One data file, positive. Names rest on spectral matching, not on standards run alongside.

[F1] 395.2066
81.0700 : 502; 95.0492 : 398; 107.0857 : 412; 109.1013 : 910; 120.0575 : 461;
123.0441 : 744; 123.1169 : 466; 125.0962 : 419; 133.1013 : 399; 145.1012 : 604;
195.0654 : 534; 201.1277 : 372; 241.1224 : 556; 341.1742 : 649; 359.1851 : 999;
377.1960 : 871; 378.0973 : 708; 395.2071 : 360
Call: Ion C21H31O7+, likely [M+H]+ of C21H30O7; structure open. Elutes at 3.5 min.
Peak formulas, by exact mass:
  395.2071 C21H31O7+ (precursor)
  377.1960 C21H29O6+ (H2O lost)
  359.1851 C21H27O5+ (2 H2O lost)
  341.1742 C21H25O4+ (3 H2O lost)
  201.1277 C14H17O+
  195.0654 C10H11O4+
  145.1012 C11H13+
  133.1013 C10H13+
  125.0962 C8H13O+
  123.1169 C9H15+
  123.0441 C7H7O2+
  120.0575 C8H8O+•
  109.1013 C8H13+
  107.0857 C8H11+
  95.0492 C6H7O+
  81.0700 C6H9+

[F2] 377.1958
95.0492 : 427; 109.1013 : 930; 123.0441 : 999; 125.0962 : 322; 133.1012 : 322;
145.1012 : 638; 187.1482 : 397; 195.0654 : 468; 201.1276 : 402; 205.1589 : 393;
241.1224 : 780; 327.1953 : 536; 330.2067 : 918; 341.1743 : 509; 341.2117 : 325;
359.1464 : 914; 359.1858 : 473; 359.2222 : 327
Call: Ion C21H29O6+, likely [M+H]+ of C21H28O6; structure open. Elutes at 3.6 min.
Peak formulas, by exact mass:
  359.1858 C21H27O5+ (H2O lost)
  341.1743 C21H25O4+ (2 H2O lost)
  241.1224 C16H17O2+
  205.1589 C14H21O+
  201.1276 C14H17O+
  195.0654 C10H11O4+
  187.1482 C14H19+
  145.1012 C11H13+
  133.1012 C10H13+
  125.0962 C8H13O+
  123.0441 C7H7O2+
  109.1013 C8H13+
  95.0492 C6H7O+

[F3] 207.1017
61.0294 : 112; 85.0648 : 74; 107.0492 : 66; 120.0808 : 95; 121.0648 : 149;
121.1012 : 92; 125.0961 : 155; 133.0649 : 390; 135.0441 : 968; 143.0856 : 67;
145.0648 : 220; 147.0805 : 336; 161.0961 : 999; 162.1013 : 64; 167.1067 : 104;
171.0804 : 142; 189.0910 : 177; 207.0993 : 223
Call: Ion formula C12H15O3+; adduct and structure open. Elutes at 3.5 min.
Peak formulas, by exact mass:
  207.0993 C12H15O3+ (precursor)
  189.0910 C12H13O2+ (H2O lost)
  171.0804 C12H11O+ (2 H2O lost)
  161.0961 C11H13O+ (CH2O2 lost)
  147.0805 C10H11O+ (C2H4O2 lost)
  145.0648 C10H9O+ (C2H6O2 lost)
  143.0856 C11H11+ (CH2O2 + H2O lost)
  135.0441 C8H7O2+ (C4H8O lost)
  133.0649 C9H9O+ (C3H6O2 lost)
  125.0961 C8H13O+ (C4H2O2 lost)
  121.0648 C8H9O+ (C4H6O2 lost)
  107.0492 C7H7O+
  85.0648 C5H9O+
  61.0294 C2H5O2+

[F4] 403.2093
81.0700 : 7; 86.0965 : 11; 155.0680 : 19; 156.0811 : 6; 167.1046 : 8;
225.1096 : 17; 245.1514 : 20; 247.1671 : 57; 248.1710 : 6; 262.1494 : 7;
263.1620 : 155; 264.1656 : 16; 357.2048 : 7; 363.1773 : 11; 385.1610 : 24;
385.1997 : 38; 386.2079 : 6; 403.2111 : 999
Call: Ion C21H32NaO6+, likely [M+Na]+ of C21H32O6; structure open. Elutes at 3.7 min.
Peak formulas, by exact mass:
  403.2111 C21H32NaO6+ (precursor)
  385.1997 C21H30NaO5+ (H2O lost)
  363.1773 C18H28NaO6+ (C3H4 lost)
  357.2048 C20H30NaO4+ (CH2O2 lost)
  263.1620 C14H24NaO3+
  247.1671 C14H24NaO2+
  245.1514 C14H22NaO2+
  225.1096 C10H18NaO4+
  167.1046 C8H16NaO2+
  155.0680 C6H12NaO3+
  81.0700 C6H9+

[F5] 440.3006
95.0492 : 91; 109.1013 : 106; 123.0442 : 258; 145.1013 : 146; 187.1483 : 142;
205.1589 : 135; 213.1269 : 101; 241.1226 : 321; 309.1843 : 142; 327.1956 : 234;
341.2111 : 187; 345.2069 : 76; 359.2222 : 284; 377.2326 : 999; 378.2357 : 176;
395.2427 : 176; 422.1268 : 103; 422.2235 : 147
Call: Ion C24H42NO6+, likely [M+NH4]+ of C24H38O6; structure open. Elutes at 3.6 min.
Peak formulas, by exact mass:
  395.2427 C22H35O6+ (C2H7N lost)
  377.2326 C22H33O5+ (C2H9NO lost)
  359.2222 C22H31O4+ (C2H11NO2 lost)
  345.2069 C21H29O4+ (C3H13NO2 lost)
  341.2111 C22H29O3+ (C2H13NO3 lost)
  327.1956 C21H27O3+
  309.1843 C21H25O2+
  241.1226 C16H17O2+
  213.1269 C15H17O+
  205.1589 C14H21O+
  187.1483 C14H19+
  145.1013 C11H13+
  123.0442 C7H7O2+
  109.1013 C8H13+
  95.0492 C6H7O+

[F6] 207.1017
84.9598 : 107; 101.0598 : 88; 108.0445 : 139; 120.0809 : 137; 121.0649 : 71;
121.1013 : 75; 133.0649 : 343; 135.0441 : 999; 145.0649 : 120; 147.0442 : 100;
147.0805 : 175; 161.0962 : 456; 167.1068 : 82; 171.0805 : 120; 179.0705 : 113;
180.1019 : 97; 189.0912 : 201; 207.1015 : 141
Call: Formula only (level 4): ion C12H15O3+; adduct uncertain. Elutes at 3.8 min.
Peak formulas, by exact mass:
  207.1015 C12H15O3+ (precursor)
  189.0912 C12H13O2+ (H2O lost)
  179.0705 C10H11O3+ (C2H4 lost)
  171.0805 C12H11O+ (2 H2O lost)
  161.0962 C11H13O+ (CH2O2 lost)
  147.0805 C10H11O+ (C2H4O2 lost)
  147.0442 C9H7O2+ (C3H8O lost)
  145.0649 C10H9O+ (C2H6O2 lost)
  135.0441 C8H7O2+ (C4H8O lost)
  133.0649 C9H9O+ (C3H6O2 lost)
  121.0649 C8H9O+ (C4H6O2 lost)
  101.0598 C5H9O2+

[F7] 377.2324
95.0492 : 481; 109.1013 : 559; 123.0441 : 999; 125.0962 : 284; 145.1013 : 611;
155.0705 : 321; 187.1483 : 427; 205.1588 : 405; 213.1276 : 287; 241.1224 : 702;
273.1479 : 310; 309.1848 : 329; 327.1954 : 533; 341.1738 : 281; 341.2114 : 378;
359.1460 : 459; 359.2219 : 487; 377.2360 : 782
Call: Unknown. Elutes at 3.6 min.

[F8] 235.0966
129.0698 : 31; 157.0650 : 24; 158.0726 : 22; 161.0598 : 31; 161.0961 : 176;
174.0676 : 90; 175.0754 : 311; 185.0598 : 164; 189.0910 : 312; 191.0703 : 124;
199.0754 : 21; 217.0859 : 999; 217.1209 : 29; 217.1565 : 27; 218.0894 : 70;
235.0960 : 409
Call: Ion C13H15O4+, likely [M+H]+ of C13H14O4; structure open. Elutes at 3.7 min.
Peak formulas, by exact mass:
  235.0960 C13H15O4+ (precursor)
  217.0859 C13H13O3+ (H2O lost)
  191.0703 C11H11O3+ (C2H4O lost)
  189.0910 C12H13O2+ (CH2O2 lost)
  185.0598 C12H9O2+ (CH6O2 lost)
  175.0754 C11H11O2+ (C2H4O2 lost)
  161.0961 C11H13O+ (C2H2O3 lost)

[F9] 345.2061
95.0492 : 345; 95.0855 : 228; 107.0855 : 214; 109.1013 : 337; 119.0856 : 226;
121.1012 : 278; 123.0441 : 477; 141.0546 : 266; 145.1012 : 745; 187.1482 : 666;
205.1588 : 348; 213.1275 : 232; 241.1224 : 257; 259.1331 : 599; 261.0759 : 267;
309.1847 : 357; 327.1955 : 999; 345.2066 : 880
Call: Ion formula C21H29O4+; adduct and structure open. Elutes at 3.6 min.
Peak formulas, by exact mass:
  345.2066 C21H29O4+ (precursor)
  327.1955 C21H27O3+ (H2O lost)
  309.1847 C21H25O2+ (2 H2O lost)
  259.1331 C16H19O3+ (C5H10O lost)
  241.1224 C16H17O2+
  213.1275 C15H17O+
  205.1588 C14H21O+
  187.1482 C14H19+
  145.1012 C11H13+
  141.0546 C7H9O3+
  123.0441 C7H7O2+
  119.0856 C9H11+
  109.1013 C8H13+
  107.0855 C8H11+
  95.0855 C7H11+
  95.0492 C6H7O+

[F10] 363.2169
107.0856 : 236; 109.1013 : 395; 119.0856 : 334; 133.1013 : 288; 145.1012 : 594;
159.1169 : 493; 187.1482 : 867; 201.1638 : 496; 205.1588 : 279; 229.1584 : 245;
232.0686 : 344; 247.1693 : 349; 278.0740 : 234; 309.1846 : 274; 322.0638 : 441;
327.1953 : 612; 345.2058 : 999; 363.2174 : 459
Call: Ion formula C21H31O5+; adduct and structure open. Elutes at 3.8 min.
Peak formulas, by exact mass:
  363.2174 C21H31O5+ (precursor)
  345.2058 C21H29O4+ (H2O lost)
  327.1953 C21H27O3+ (2 H2O lost)
  309.1846 C21H25O2+ (3 H2O lost)
  247.1693 C16H23O2+
  229.1584 C16H21O+
  205.1588 C14H21O+
  201.1638 C15H21+
  187.1482 C14H19+
  159.1169 C12H15+
  145.1012 C11H13+
  133.1013 C10H13+
  119.0856 C9H11+
  109.1013 C8H13+
  107.0856 C8H11+

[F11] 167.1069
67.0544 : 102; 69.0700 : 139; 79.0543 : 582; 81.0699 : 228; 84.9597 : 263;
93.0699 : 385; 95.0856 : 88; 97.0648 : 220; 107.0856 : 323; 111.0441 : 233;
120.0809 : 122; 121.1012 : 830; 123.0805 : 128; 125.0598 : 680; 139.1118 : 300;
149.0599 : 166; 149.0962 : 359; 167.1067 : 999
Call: Level 4: C10H15O2+. Elutes at 3.8 min.
Peak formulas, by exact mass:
  167.1067 C10H15O2+ (precursor)
  149.0962 C10H13O+ (H2O lost)
  139.1118 C9H15O+ (CO lost)
  125.0598 C7H9O2+ (C3H6 lost)
  123.0805 C8H11O+ (C2H4O lost)
  111.0441 C6H7O2+ (C4H8 lost)
  107.0856 C8H11+ (C2H4O2 lost)
  97.0648 C6H9O+ (C4H6O lost)
  95.0856 C7H11+ (C3H4O2 lost)
  93.0699 C7H9+ (C3H6O2 lost)
  81.0699 C6H9+ (C4H6O2 lost)
  79.0543 C6H7+ (C4H8O2 lost)
  69.0700 C5H9+ (C5H6O2 lost)
  67.0544 C5H7+

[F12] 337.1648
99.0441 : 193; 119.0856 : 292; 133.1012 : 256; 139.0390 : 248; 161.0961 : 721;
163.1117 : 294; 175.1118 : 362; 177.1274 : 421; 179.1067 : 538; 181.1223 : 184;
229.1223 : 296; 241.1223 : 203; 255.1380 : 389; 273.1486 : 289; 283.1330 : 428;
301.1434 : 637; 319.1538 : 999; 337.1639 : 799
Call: Ion C18H25O6+, likely [M+H]+ of C18H24O6; structure open. Elutes at 3.7 min.
Peak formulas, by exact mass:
  337.1639 C18H25O6+ (precursor)
  319.1538 C18H23O5+ (H2O lost)
  301.1434 C18H21O4+ (2 H2O lost)
  283.1330 C18H19O3+ (3 H2O lost)
  273.1486 C17H21O3+ (CH2O2 + H2O lost)
  255.1380 C17H19O2+ (CH6O4 lost)
  241.1223 C16H17O2+ (C2H8O4 lost)
  229.1223 C15H17O2+
  181.1223 C11H17O2+
  179.1067 C11H15O2+
  177.1274 C12H17O+
  175.1118 C12H15O+
  163.1117 C11H15O+
  161.0961 C11H13O+
  139.0390 C7H7O3+
  133.1012 C10H13+
  119.0856 C9H11+
  99.0441 C5H7O2+

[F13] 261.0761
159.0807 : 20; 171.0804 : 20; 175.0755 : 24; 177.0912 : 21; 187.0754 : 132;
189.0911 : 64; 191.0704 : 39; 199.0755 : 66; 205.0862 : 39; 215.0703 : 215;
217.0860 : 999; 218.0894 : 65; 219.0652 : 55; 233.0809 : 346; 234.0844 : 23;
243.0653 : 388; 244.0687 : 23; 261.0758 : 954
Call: Ion formula C14H13O5+; adduct and structure open. Elutes at 3.6 min.
Peak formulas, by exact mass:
  261.0758 C14H13O5+ (precursor)
  243.0653 C14H11O4+ (H2O lost)
  233.0809 C13H13O4+ (CO lost)
  219.0652 C12H11O4+ (C2H2O lost)
  217.0860 C13H13O3+ (CO2 lost)
  215.0703 C13H11O3+ (CH2O2 lost)
  199.0755 C13H11O2+ (CH2O3 lost)
  189.0911 C12H13O2+ (C2O3 lost)
  187.0754 C12H11O2+ (C2H2O3 lost)

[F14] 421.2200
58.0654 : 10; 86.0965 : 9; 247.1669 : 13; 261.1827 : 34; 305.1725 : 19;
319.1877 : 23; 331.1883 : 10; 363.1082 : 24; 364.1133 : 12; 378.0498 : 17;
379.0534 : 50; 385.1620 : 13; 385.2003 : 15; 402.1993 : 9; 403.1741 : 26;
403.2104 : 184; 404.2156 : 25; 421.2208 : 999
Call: Ion C21H34NaO7+, likely [M+Na]+ of C21H34O7; structure open. Elutes at 3.7 min.
Peak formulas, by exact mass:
  421.2208 C21H34NaO7+ (precursor)
  403.2104 C21H32NaO6+ (H2O lost)
  331.1883 C18H28NaO4+ (C3H6O3 lost)
  319.1877 C17H28NaO4+
  305.1725 C16H26NaO4+
  261.1827 C15H26NaO2+
  247.1669 C14H24NaO2+

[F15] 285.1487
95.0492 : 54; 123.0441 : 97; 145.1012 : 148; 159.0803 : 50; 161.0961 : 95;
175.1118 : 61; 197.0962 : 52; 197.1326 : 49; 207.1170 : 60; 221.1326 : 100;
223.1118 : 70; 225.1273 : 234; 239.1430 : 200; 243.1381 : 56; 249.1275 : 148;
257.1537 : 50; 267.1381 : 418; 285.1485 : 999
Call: Ion formula C18H21O3+; adduct and structure open. Elutes at 3.8 min.
Peak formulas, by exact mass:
  285.1485 C18H21O3+ (precursor)
  267.1381 C18H19O2+ (H2O lost)
  257.1537 C17H21O2+ (CO lost)
  249.1275 C18H17O+ (2 H2O lost)
  243.1381 C16H19O2+ (C2H2O lost)
  239.1430 C17H19O+ (CH2O2 lost)
  225.1273 C16H17O+ (C2H4O2 lost)
  223.1118 C16H15O+ (C2H6O2 lost)
  221.1326 C17H17+ (CH2O2 + H2O lost)
  207.1170 C16H15+ (C2H6O3 lost)
  197.1326 C15H17+ (C3H4O3 lost)
  197.0962 C14H13O+ (C4H8O2 lost)
  175.1118 C12H15O+
  161.0961 C11H13O+
  159.0803 C11H11O+
  145.1012 C11H13+
  123.0441 C7H7O2+
  95.0492 C6H7O+

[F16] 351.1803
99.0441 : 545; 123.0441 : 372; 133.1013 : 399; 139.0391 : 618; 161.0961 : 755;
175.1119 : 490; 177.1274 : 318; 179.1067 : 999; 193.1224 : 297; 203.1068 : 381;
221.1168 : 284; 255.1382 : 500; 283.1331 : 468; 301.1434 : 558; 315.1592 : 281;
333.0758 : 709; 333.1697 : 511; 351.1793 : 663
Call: Ion formula C19H27O6+; adduct and structure open. Elutes at 3.6 min.
Peak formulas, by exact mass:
  351.1793 C19H27O6+ (precursor)
  333.1697 C19H25O5+ (H2O lost)
  315.1592 C19H23O4+ (2 H2O lost)
  301.1434 C18H21O4+ (CH6O2 lost)
  283.1331 C18H19O3+ (CH8O3 lost)
  255.1382 C17H19O2+ (C2H8O4 lost)
  221.1168 C13H17O3+
  203.1068 C13H15O2+
  193.1224 C12H17O2+
  179.1067 C11H15O2+
  177.1274 C12H17O+
  175.1119 C12H15O+
  161.0961 C11H13O+
  139.0391 C7H7O3+
  133.1013 C10H13+
  123.0441 C7H7O2+
  99.0441 C5H7O2+

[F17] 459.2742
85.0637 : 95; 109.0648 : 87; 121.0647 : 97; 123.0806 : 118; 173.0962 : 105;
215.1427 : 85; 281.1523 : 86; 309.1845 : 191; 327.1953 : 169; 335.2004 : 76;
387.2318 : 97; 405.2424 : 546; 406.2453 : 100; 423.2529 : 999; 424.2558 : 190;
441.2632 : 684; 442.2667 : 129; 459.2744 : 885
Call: Ion formula C27H39O6+; adduct and structure open. Elutes at 3.8 min.
Peak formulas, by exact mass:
  459.2744 C27H39O6+ (precursor)
  441.2632 C27H37O5+ (H2O lost)
  423.2529 C27H35O4+ (2 H2O lost)
  405.2424 C27H33O3+ (3 H2O lost)
  387.2318 C27H31O2+ (H8O4 lost)
  327.1953 C21H27O3+
  309.1845 C21H25O2+
  215.1427 C15H19O+
  173.0962 C12H13O+
  123.0806 C8H11O+
  121.0647 C8H9O+
  109.0648 C7H9O+

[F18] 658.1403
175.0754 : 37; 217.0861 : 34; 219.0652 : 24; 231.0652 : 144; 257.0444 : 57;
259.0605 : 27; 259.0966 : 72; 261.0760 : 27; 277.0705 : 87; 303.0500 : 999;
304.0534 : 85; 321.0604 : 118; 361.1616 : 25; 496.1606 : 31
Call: Unknown. Elutes at 3.5 min.

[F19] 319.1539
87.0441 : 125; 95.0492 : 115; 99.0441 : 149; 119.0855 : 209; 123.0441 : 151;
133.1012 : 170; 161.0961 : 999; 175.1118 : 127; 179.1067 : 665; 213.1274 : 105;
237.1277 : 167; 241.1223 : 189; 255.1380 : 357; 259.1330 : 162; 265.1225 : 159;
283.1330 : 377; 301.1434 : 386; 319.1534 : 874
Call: Ion formula C18H23O5+; adduct and structure open. Elutes at 3.7 min.
Peak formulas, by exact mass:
  319.1534 C18H23O5+ (precursor)
  301.1434 C18H21O4+ (H2O lost)
  283.1330 C18H19O3+ (2 H2O lost)
  265.1225 C18H17O2+ (3 H2O lost)
  259.1330 C16H19O3+ (C2H4O2 lost)
  255.1380 C17H19O2+ (CH2O2 + H2O lost)
  241.1223 C16H17O2+ (C2H6O3 lost)
  237.1277 C17H17O+ (CH6O4 lost)
  213.1274 C15H17O+
  179.1067 C11H15O2+
  175.1118 C12H15O+
  161.0961 C11H13O+
  133.1012 C10H13+
  123.0441 C7H7O2+
  119.0855 C9H11+
  99.0441 C5H7O2+
  95.0492 C6H7O+
  87.0441 C4H7O2+

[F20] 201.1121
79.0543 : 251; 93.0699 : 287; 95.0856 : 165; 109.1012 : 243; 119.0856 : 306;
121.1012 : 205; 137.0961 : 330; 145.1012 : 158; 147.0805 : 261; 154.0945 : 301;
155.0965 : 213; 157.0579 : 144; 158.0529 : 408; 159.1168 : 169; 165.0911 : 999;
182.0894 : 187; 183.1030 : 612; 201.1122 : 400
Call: Ion C10H17O4+, likely [M+H]+ of C10H16O4; structure open. Elutes at 3.7 min.
Peak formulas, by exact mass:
  201.1122 C10H17O4+ (precursor)
  165.0911 C10H13O2+ (2 H2O lost)
  147.0805 C10H11O+ (3 H2O lost)
  137.0961 C9H13O+ (CH2O2 + H2O lost)
  119.0856 C9H11+ (CH6O4 lost)
  109.1012 C8H13+ (C2H4O4 lost)
  95.0856 C7H11+
  93.0699 C7H9+
  79.0543 C6H7+

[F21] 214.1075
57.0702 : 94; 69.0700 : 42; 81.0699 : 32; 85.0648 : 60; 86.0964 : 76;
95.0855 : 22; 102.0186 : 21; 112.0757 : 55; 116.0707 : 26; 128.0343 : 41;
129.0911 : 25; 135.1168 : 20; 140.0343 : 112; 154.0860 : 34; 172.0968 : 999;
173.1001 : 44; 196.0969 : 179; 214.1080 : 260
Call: Ion formula C10H16NO4+; adduct and structure open. Elutes at 3.7 min.
Peak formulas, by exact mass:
  214.1080 C10H16NO4+ (precursor)
  196.0969 C10H14NO3+ (H2O lost)
  172.0968 C8H14NO3+ (C2H2O lost)
  140.0343 C6H6NO3+ (C4H10O lost)
  128.0343 C5H6NO3+ (C5H10O lost)
  112.0757 C6H10NO+
  86.0964 C5H12N+
  85.0648 C5H9O+
  69.0700 C5H9+
  57.0702 C4H9+

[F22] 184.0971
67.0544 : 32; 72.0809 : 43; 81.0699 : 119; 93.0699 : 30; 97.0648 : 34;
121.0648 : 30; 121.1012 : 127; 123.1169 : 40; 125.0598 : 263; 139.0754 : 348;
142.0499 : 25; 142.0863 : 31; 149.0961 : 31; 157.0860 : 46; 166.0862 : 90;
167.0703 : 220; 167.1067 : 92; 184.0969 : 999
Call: Ion formula C9H14NO3+; adduct and structure open. Elutes at 3.6 min.
Peak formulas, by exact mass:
  184.0969 C9H14NO3+ (precursor)
  167.0703 C9H11O3+ (NH3 lost)
  166.0862 C9H12NO2+ (H2O lost)
  157.0860 C8H13O3+ (HCN lost)
  142.0863 C7H12NO2+ (C2H2O lost)
  142.0499 C6H8NO3+ (C3H6 lost)
  139.0754 C8H11O2+ (CH3NO lost)
  125.0598 C7H9O2+ (C2H5NO lost)
  121.0648 C8H9O+ (CH5NO2 lost)
  97.0648 C6H9O+ (C3H5NO2 lost)
  93.0699 C7H9+ (C2H5NO3 lost)
  81.0699 C6H9+
  72.0809 C4H10N+
  67.0544 C5H7+

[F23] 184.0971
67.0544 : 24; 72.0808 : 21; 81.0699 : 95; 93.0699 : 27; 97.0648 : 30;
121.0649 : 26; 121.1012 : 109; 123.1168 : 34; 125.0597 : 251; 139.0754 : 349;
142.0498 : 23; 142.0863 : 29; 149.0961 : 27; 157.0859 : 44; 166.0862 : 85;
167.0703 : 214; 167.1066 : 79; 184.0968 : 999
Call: Ion C9H14NO3+, likely [M+H]+ of C9H13NO3; structure open. Elutes at 3.8 min.
Structure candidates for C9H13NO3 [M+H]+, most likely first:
  3-Aipta, CC(=O)C1=C(O)C(C(C)C)NC1=O (15%)
  none of these (85%)
Peak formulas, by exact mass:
  184.0968 C9H14NO3+ (precursor)
  167.0703 C9H11O3+ (NH3 lost)
  166.0862 C9H12NO2+ (H2O lost)
  157.0859 C8H13O3+ (HCN lost)
  142.0863 C7H12NO2+ (C2H2O lost)
  142.0498 C6H8NO3+ (C3H6 lost)
  139.0754 C8H11O2+ (CH3NO lost)
  125.0597 C7H9O2+ (C2H5NO lost)
  121.0649 C8H9O+ (CH5NO2 lost)
  97.0648 C6H9O+ (C3H5NO2 lost)
  93.0699 C7H9+ (C2H5NO3 lost)
  81.0699 C6H9+
  72.0808 C4H10N+
  67.0544 C5H7+

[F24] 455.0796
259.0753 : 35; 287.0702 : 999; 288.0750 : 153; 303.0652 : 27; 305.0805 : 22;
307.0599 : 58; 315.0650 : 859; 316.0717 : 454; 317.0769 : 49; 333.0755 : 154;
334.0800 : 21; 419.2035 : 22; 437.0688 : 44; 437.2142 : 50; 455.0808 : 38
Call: Not annotated. Elutes at 3.7 min.

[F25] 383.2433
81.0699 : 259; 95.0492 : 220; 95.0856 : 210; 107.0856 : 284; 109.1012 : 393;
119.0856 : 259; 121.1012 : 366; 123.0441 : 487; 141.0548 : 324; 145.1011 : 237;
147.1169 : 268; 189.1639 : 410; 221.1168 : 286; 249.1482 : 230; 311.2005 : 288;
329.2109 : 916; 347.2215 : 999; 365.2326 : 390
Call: Ion formula C21H35O6+; adduct and structure open. Elutes at 3.7 min.
Peak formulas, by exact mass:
  365.2326 C21H33O5+ (H2O lost)
  347.2215 C21H31O4+ (2 H2O lost)
  329.2109 C21H29O3+ (3 H2O lost)
  311.2005 C21H27O2+ (H8O4 lost)
  249.1482 C15H21O3+
  221.1168 C13H17O3+
  189.1639 C14H21+
  147.1169 C11H15+
  145.1011 C11H13+
  141.0548 C7H9O3+
  123.0441 C7H7O2+
  119.0856 C9H11+
  109.1012 C8H13+
  107.0856 C8H11+
  95.0856 C7H11+
  95.0492 C6H7O+
  81.0699 C6H9+

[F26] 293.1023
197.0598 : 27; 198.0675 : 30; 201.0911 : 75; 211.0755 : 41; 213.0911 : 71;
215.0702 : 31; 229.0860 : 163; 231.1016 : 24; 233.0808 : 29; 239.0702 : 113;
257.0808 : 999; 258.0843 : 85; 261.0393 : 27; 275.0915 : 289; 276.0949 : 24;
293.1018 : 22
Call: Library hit: Altenuene; C15H16O6; [M+H]+; COc1cc(O)c2c(c1)C1=CC(O)C(O)CC1(C)OC2=O. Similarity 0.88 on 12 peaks. Elutes at 3.8 min.
Peak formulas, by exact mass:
  293.1018 C15H17O6+ (precursor)
  275.0915 C15H15O5+ (H2O lost)
  257.0808 C15H13O4+ (2 H2O lost)
  239.0702 C15H11O3+ (3 H2O lost)
  231.1016 C14H15O3+ (CH2O3 lost)
  229.0860 C14H13O3+ (CH2O2 + H2O lost)
  215.0702 C13H11O3+ (C2H6O3 lost)
  213.0911 C14H13O2+ (CH4O4 lost)
  211.0755 C14H11O2+ (CH6O4 lost)
  201.0911 C13H13O2+ (C2H4O4 lost)
  197.0598 C13H9O2+ (C2H8O4 lost)

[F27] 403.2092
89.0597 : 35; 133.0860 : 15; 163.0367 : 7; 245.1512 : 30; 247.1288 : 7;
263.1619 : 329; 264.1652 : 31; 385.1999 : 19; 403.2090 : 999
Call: Ion C21H32NaO6+, likely [M+Na]+ of C21H32O6; structure open. Elutes at 3.6 min.
Peak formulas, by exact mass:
  403.2090 C21H32NaO6+ (precursor)
  385.1999 C21H30NaO5+ (H2O lost)
  263.1619 C14H24NaO3+
  245.1512 C14H22NaO2+

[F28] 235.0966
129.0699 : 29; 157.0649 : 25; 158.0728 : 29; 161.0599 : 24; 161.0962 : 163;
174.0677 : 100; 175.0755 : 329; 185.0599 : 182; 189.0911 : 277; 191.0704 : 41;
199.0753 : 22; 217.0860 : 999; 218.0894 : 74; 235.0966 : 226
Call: Ion formula C13H15O4+; adduct and structure open. Elutes at 3.5 min.
Peak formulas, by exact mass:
  235.0966 C13H15O4+ (precursor)
  217.0860 C13H13O3+ (H2O lost)
  191.0704 C11H11O3+ (C2H4O lost)
  189.0911 C12H13O2+ (CH2O2 lost)
  185.0599 C12H9O2+ (CH6O2 lost)
  175.0755 C11H11O2+ (C2H4O2 lost)
  174.0677 C11H10O2+•
  161.0962 C11H13O+ (C2H2O3 lost)

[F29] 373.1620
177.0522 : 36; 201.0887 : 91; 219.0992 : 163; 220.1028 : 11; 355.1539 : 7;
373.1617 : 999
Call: Ion C19H26NaO6+, likely [M+Na]+ of C19H26O6; structure open. Elutes at 3.5 min.
Structure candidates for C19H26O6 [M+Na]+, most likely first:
  CC1=CC(O)C2C(=O)OC(C)CC=CC(=O)C(O)C(O)CC=CC2C1 (13%)
  CC(O)(C=CC1CC=CC(=O)O1)C(O)CC(O)C=CC=CC=CCO (3%)
  none of these (84%)
Peak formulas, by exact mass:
  373.1617 C19H26NaO6+ (precursor)
  219.0992 C11H16NaO3+
  201.0887 C11H14NaO2+
  177.0522 C8H10NaO3+

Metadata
Organism or sample type: Alternaria
Mass spectrometer: Q Exactive
Study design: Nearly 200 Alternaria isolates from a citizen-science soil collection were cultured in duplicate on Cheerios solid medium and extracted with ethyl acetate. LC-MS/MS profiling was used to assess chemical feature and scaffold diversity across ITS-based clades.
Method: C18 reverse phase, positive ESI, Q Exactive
Extract: ethyl acetate
Time: 3 weeks
Material: fungal culture extract
Data set: Chemical and Genetic Fungal Diversity
Keywords: LCMS, ALTERNARIA
